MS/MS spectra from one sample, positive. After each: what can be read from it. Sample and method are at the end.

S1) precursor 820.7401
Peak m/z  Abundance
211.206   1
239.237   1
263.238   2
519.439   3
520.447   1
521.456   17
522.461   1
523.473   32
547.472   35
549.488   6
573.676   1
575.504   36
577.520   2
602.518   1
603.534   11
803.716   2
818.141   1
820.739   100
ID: triacylglycerol; TG 48:2; C51H94O6; [M+NH4]+. Sum composition; the individual chains are not resolved. tR 11.9 min.
Peaks:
- m/z 263.238 C18H31O+
- m/z 519.439 C33H59O4+
- m/z 521.456 C33H61O4+
- m/z 523.473 C33H63O4+
- m/z 547.472 C35H63O4+
- m/z 549.488 C35H65O4+
- m/z 575.504 C37H67O4+
- m/z 577.520 C37H69O4+
- m/z 603.534 C39H71O4+
- m/z 803.716 C51H95O6+ loss of NH3
- m/z 820.739 C51H98NO6+ precursor

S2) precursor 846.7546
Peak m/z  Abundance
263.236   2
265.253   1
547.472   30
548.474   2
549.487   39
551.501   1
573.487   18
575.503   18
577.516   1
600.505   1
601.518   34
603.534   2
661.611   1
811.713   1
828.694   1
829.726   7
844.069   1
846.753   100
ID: [M+NH4]+ of TG 50:3, C53H96O6 (rule-based lipid annotation). Sum composition; the individual chains are not resolved. tR 11.7 min.
Peaks:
- m/z 547.472 C35H63O4+
- m/z 549.487 C35H65O4+
- m/z 573.487 C37H65O4+
- m/z 575.503 C37H67O4+
- m/z 601.518 C39H69O4+
- m/z 603.534 C39H71O4+
- m/z 829.726 C53H97O6+ loss of NH3
- m/z 846.753 C53H100NO6+ precursor

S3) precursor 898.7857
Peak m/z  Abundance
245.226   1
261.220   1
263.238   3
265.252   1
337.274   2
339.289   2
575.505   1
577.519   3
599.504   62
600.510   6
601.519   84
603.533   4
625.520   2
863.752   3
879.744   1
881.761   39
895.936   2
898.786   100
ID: triacylglycerol; TG 54:5; C57H100O6; [M+NH4]+. tR 11.8 min.
Peaks:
- m/z 599.504 C39H67O4+
- m/z 601.519 C39H69O4+
- m/z 603.533 C39H71O4+
- m/z 863.752 C57H99O5+ loss of H2O + NH3
- m/z 881.761 C57H101O6+ loss of NH3
- m/z 898.786 C57H104NO6+ precursor

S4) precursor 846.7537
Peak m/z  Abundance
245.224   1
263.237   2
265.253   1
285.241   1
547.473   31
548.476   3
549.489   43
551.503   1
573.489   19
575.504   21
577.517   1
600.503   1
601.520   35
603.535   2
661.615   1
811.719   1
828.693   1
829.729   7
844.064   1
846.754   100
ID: triacylglycerol; TG 50:3; C53H96O6; [M+NH4]+. Only the total of carbons and double bonds is known. tR 11.8 min.
Peaks:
- m/z 547.473 C35H63O4+
- m/z 549.489 C35H65O4+
- m/z 573.489 C37H65O4+
- m/z 575.504 C37H67O4+
- m/z 601.520 C39H69O4+
- m/z 603.535 C39H71O4+
- m/z 829.729 C53H97O6+ loss of NH3
- m/z 846.754 C53H100NO6+ precursor

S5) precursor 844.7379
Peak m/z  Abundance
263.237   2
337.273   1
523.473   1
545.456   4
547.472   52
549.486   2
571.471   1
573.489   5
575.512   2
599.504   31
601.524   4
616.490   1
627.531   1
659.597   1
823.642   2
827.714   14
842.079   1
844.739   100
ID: triacylglycerol; TG 50:4; C53H94O6; [M+NH4]+. tR 11.4 min.
Peaks:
- m/z 545.456 C35H61O4+
- m/z 547.472 C35H63O4+
- m/z 549.486 C35H65O4+
- m/z 573.489 C37H65O4+
- m/z 599.504 C39H67O4+
- m/z 827.714 C53H95O6+ loss of NH3
- m/z 844.739 C53H98NO6+ precursor

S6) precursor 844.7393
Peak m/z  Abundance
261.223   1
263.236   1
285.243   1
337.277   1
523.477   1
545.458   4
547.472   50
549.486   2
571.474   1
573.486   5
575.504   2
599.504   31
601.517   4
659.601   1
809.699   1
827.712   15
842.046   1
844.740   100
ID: Lipid: TG 50:4 (C53H94O6, [M+NH4]+). Only the total of carbons and double bonds is known. tR 11.9 min.
Peaks:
- m/z 545.458 C35H61O4+
- m/z 547.472 C35H63O4+
- m/z 549.486 C35H65O4+
- m/z 573.486 C37H65O4+
- m/z 599.504 C39H67O4+
- m/z 601.517 C39H69O4+
- m/z 827.712 C53H95O6+ loss of NH3
- m/z 844.740 C53H98NO6+ precursor

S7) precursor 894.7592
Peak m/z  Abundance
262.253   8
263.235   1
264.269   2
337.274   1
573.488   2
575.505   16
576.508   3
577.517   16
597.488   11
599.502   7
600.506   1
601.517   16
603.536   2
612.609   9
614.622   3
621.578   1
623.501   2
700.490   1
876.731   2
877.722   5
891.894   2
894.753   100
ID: Precursor ion composition C57H100NO6+; no structure assigned. tR 11.9 min.
Peaks:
- m/z 262.253 C18H32N+
- m/z 264.269 C18H34N+
- m/z 337.274 C21H37O3+
- m/z 573.488 C37H65O4+
- m/z 575.505 C37H67O4+
- m/z 577.517 C37H69O4+
- m/z 597.488 C39H65O4+
- m/z 599.502 C39H67O4+
- m/z 601.517 C39H69O4+
- m/z 603.536 C39H71O4+
- m/z 612.609 C42H78NO+
- m/z 614.622 C42H80NO+
- m/z 623.501 C41H67O4+
- m/z 894.753 C57H100NO6+ precursor

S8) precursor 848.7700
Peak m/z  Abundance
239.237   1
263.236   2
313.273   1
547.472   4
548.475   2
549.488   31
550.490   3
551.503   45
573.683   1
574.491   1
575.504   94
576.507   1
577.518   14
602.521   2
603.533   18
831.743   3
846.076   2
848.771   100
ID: Lipid: TG 50:2 (C53H98O6, [M+NH4]+). tR 11.9 min.
Peaks:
- m/z 549.488 C35H65O4+
- m/z 551.503 C35H67O4+
- m/z 575.504 C37H67O4+
- m/z 577.518 C37H69O4+
- m/z 603.533 C39H71O4+
- m/z 848.771 C53H102NO6+ precursor

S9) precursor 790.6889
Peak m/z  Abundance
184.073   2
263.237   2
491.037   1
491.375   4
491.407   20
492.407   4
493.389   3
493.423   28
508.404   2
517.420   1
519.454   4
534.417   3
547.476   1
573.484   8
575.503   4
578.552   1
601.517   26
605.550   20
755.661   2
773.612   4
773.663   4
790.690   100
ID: [M+NH4]+ of TG 46:3, C49H88O6 (rule-based lipid annotation). Only the total of carbons and double bonds is known. tR 11.3 min.
Peaks:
- m/z 263.237 C18H31O+
- m/z 491.375 C30H51O5+
- m/z 492.407 C30H54NO4+
- m/z 493.389 C30H53O5+
- m/z 493.423 C31H57O4+
- m/z 534.417 C32H56NO5+
- m/z 575.503 C37H67O4+
- m/z 578.552 C37H72NO3+
- m/z 601.517 C39H69O4+
- m/z 605.550 C39H73O4+
- m/z 773.663 C49H89O6+ loss of NH3
- m/z 790.690 C49H92NO6+ precursor

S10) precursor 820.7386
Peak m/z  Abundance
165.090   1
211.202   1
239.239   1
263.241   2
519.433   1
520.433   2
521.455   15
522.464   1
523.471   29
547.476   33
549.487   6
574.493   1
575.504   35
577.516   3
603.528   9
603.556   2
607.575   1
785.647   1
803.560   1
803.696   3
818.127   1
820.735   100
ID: triacylglycerol; TG 48:2; C51H94O6; [M+NH4]+. tR 11.0 min.
Peaks:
- m/z 521.455 C33H61O4+
- m/z 523.471 C33H63O4+
- m/z 549.487 C35H65O4+
- m/z 575.504 C37H67O4+
- m/z 603.556 C36H75O6+
- m/z 820.735 C51H98NO6+ precursor

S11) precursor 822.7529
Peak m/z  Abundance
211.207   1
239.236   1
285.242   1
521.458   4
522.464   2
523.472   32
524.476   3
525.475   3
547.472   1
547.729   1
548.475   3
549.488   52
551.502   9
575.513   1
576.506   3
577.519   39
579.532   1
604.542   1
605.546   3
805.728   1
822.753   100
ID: [M+NH4]+ of TG 48:1, C51H96O6 (rule-based lipid annotation). Sum composition; the individual chains are not resolved. tR 11.9 min.
Peaks:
- m/z 521.458 C33H61O4+
- m/z 523.472 C33H63O4+
- m/z 549.488 C35H65O4+
- m/z 551.502 C35H67O4+
- m/z 577.519 C37H69O4+
- m/z 822.753 C51H100NO6+ precursor

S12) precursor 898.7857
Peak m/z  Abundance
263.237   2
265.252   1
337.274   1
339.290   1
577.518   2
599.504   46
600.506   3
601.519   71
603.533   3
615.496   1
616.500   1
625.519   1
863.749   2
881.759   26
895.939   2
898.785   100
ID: Lipid: TG 54:5 (C57H100O6, [M+NH4]+). Sum composition; the individual chains are not resolved. tR 11.2 min.
Peaks:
- m/z 599.504 C39H67O4+
- m/z 601.519 C39H69O4+
- m/z 881.759 C57H101O6+ loss of NH3
- m/z 898.785 C57H104NO6+ precursor

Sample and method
Organism listed for the study: Homo sapiens/Rattus norvegicus
Run details: method: QTOF positive mode
Project: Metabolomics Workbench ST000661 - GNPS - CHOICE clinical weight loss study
